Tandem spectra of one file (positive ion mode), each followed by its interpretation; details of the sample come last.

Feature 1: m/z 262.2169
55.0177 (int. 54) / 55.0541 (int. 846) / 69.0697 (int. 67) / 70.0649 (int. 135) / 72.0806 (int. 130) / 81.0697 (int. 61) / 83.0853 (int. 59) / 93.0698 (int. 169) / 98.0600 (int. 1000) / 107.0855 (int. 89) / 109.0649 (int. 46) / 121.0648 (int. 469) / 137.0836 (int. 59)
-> Ion formula C17H28NO+; adduct and structure open. RT 758 s.

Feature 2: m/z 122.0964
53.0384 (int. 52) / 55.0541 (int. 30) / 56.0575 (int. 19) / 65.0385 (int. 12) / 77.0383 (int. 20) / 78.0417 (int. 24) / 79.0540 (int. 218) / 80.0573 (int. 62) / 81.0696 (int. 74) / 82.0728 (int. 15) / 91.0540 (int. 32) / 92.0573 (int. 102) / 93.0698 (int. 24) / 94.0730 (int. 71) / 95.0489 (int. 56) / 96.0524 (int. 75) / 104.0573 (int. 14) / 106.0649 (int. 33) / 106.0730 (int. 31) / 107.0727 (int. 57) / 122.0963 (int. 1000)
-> Ion formula C8H12N+; adduct and structure open. RT 765 s.

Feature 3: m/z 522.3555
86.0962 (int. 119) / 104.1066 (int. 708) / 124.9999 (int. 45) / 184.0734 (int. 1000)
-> Peaks explained: 184.0734 C5H15NO4P+, 104.1066 C5H14NO+, 86.0962 C5H12N+. Lipid: LPC 18:1 (C26H52NO7P, [M+H]+). RT 765 s.

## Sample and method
Source: Piper
Mass spectrometer: Orbitrap ID-X
Preparation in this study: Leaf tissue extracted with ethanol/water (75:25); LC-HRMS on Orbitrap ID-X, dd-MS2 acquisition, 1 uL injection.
Extract: ethanol/water 75:25
Material: leaf
Method: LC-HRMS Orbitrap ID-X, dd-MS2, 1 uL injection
Study: Piper Plants LC-HRMS Screening
Accession: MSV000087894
